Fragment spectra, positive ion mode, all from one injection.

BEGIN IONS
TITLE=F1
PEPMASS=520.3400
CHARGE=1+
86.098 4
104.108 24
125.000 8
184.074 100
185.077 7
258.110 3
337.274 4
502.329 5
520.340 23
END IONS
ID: Fragments are those of a lysophosphatidylcholine. Mass fits LPC 18:2, C26H50NO7P, as [M+H]+. RT 6.8 min.
Annotated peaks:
  m/z 104.108 C5H14NO+
  m/z 125.000 C2H6O4P+
  m/z 184.074 C5H15NO4P+
  m/z 520.340 C26H51NO7P+ precursor

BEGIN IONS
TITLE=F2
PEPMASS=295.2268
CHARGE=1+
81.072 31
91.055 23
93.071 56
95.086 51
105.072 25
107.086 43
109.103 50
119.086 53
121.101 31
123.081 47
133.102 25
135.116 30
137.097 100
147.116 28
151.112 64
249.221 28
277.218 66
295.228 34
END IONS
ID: Composition C18H31O3+; not identified further. RT 6.7 min.
Annotated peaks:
  m/z 91.055 C7H7+
  m/z 93.071 C7H9+
  m/z 95.086 C7H11+
  m/z 107.086 C8H11+
  m/z 119.086 C9H11+
  m/z 121.101 C9H13+
  m/z 123.081 C8H11O+
  m/z 133.102 C10H13+
  m/z 137.097 C9H13O+
  m/z 151.112 C10H15O+
  m/z 277.218 C18H29O2+ (H2O lost)
  m/z 295.228 C18H31O3+ precursor

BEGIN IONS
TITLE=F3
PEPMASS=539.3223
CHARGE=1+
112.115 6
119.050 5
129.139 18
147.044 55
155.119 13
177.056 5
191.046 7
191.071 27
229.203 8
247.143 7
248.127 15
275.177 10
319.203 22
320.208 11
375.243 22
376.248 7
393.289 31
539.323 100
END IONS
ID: Likely formula C30H42N4O5 ([M+H]+, ion C30H43N4O5+). RT 3.3 min.
Annotated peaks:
  m/z 119.050 C8H7O+
  m/z 129.139 C7H17N2+
  m/z 147.044 C9H7O2+
  m/z 155.119 C8H15N2O+
  m/z 177.056 C10H9O3+
  m/z 191.046 C9H7N2O3+
  m/z 191.071 C11H11O3+
  m/z 229.203 C11H25N4O+
  m/z 248.127 C12H16N4O2+•
  m/z 275.177 C16H23N2O2+
  m/z 319.203 C18H27N2O3+
  m/z 375.243 C22H33NO4+•
  m/z 393.289 C21H37N4O3+
  m/z 539.323 C30H43N4O5+ precursor
Ranked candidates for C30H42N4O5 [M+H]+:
  COc1ccc(C=CC(=O)N2CCCCNCCCNC(c3ccc(O)cc3)CC(=O)NCCC2)cc1OC (in silico) (0.13)
  other (0.87)

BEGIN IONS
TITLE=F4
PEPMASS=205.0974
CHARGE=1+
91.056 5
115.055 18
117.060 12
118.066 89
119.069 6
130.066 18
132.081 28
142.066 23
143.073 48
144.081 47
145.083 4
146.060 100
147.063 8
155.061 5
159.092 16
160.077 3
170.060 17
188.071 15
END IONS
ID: [M+H]+, C11H12N2O2, NC(Cc1c[nH]c2ccccc12)C(=O)O, Tryptophan [level 2]. RT 0.9 min.
Annotated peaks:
  m/z 115.055 C9H7+ (C2H6N2O2 lost)
  m/z 118.066 C8H8N+ (*c1c[nH]c2ccccc12)
  m/z 130.066 C9H8N+ indolylmethyl (quinolinium)
  m/z 132.081 C9H10N+ (*Cc1c[nH]c2ccccc12)
  m/z 142.066 C10H8N+ (CH5NO2 lost)
  m/z 143.073 C10H9N+•
  m/z 144.081 C10H10N+ (CH3NO2 lost)
  m/z 146.060 C9H8NO+ (C2H5NO lost)
  m/z 159.092 C10H11N2+ tryptophan immonium
  m/z 170.060 C11H8NO+ (H2O + NH3 lost)
  m/z 188.071 C11H10NO2+ (NH3 lost)

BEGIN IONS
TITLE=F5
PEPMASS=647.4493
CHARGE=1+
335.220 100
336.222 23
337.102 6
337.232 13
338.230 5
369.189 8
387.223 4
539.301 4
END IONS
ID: Composition C36H64NaO8+; not identified further. RT 6.7 min.
Annotated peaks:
  m/z 335.220 C18H32NaO4+
  m/z 369.189 C17H30NaO7+

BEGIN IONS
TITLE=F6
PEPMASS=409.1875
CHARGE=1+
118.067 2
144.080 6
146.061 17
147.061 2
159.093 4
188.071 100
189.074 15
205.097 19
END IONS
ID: Composition C22H25N4O4+; not identified further. RT 0.9 min.
Annotated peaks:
  m/z 146.061 C9H8NO+
  m/z 159.093 C10H11N2+
  m/z 188.071 C11H10NO2+
  m/z 205.097 C11H13N2O2+
Ranked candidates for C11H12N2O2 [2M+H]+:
  Tryptophan, NC(Cc1c[nH]c2ccccc12)C(=O)O (0.30)
  other (0.70)

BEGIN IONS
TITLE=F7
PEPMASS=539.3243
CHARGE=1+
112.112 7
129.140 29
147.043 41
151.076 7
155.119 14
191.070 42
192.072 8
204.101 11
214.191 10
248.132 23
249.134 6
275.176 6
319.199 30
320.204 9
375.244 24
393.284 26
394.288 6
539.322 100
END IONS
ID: Likely formula C30H42N4O5 ([M+H]+, ion C30H43N4O5+). RT 3.4 min.
Annotated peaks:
  m/z 112.112 C7H14N+
  m/z 129.140 C7H17N2+
  m/z 147.043 C7H5N3O+•
  m/z 151.076 C9H11O2+
  m/z 155.119 C8H15N2O+
  m/z 191.070 C9H9N3O2+•
  m/z 248.132 C17H16N2+•
  m/z 319.199 C13H27N4O5+
  m/z 375.244 C25H31N2O+
  m/z 539.322 C30H43N4O5+ precursor
Ranked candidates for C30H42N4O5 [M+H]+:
  COc1ccc(C=CC(=O)N2CCCCNCCCNC(c3ccc(O)cc3)CC(=O)NCCC2)cc1OC (in silico) (0.13)
  other (0.87)

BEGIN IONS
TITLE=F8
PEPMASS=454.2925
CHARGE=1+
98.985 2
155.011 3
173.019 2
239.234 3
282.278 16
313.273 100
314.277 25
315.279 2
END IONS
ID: Lipid: LPE 16:0 (C21H44NO7P, [M+H]+). RT 7.0 min.

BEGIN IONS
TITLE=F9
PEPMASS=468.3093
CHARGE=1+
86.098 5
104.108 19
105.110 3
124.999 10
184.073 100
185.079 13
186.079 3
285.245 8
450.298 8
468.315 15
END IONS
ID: lysophosphatidylcholine; LPC 14:0; C22H46NO7P; [M+H]+. RT 6.4 min.
Annotated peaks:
  m/z 104.108 C5H14NO+
  m/z 184.073 C9H12O4+•
  m/z 285.245 C17H33O3+
  m/z 450.298 C22H45NO6P+ (H2O lost)
  m/z 468.315 C22H47NO7P+ precursor

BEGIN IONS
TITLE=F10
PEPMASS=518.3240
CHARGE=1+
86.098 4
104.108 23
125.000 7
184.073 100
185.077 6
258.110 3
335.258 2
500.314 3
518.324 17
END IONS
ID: LPC 18:3, C26H48NO7P, [M+H]+; lysophosphatidylcholine by its class-specific fragments. Double-bond position and branching are not determined. RT 6.5 min.
Annotated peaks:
  m/z 104.108 C5H14NO+
  m/z 125.000 C2H6O4P+
  m/z 184.073 C5H15NO4P+
  m/z 518.324 C26H49NO7P+ precursor

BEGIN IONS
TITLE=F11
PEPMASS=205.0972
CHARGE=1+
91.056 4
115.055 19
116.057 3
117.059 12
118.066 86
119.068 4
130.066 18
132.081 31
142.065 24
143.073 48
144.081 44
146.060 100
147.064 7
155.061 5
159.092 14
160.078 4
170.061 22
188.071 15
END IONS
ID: Putatively Tryptophan (C11H12N2O2, [M+H]+): NC(Cc1c[nH]c2ccccc12)C(=O)O. RT 0.9 min.
Annotated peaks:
  m/z 115.055 C9H7+ (C2H6N2O2 lost)
  m/z 117.059 C8H7N+•
  m/z 118.066 C8H8N+ (*c1c[nH]c2ccccc12)
  m/z 130.066 C9H8N+ indolylmethyl (quinolinium)
  m/z 132.081 C9H10N+ (*Cc1c[nH]c2ccccc12)
  m/z 142.065 C10H8N+ (CH5NO2 lost)
  m/z 143.073 C10H9N+•
  m/z 144.081 C10H10N+ (CH3NO2 lost)
  m/z 146.060 C9H8NO+ (C2H5NO lost)
  m/z 159.092 C10H11N2+ tryptophan immonium
  m/z 170.061 C11H8NO+ (H2O + NH3 lost)
  m/z 188.071 C11H10NO2+ (NH3 lost)

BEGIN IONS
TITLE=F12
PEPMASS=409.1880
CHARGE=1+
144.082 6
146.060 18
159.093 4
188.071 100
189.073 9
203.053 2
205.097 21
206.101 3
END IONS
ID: Composition C22H25N4O4+; not identified further. RT 0.9 min.
Annotated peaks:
  m/z 144.082 C10H10N+
  m/z 146.060 C7H6N4+•
  m/z 188.071 C11H10NO2+
  m/z 205.097 C11H13N2O2+
Ranked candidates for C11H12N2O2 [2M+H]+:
  Tryptophan, NC(Cc1c[nH]c2ccccc12)C(=O)O (0.30)
  other (0.70)

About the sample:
Source given for the study: food metagenome
Acquired on: maXis
This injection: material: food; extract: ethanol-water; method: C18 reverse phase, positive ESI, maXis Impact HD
Data set: GFOP - Food - Plate1-26;28
Keywords: Food, Global FoodOmics, GFOP, Beverage
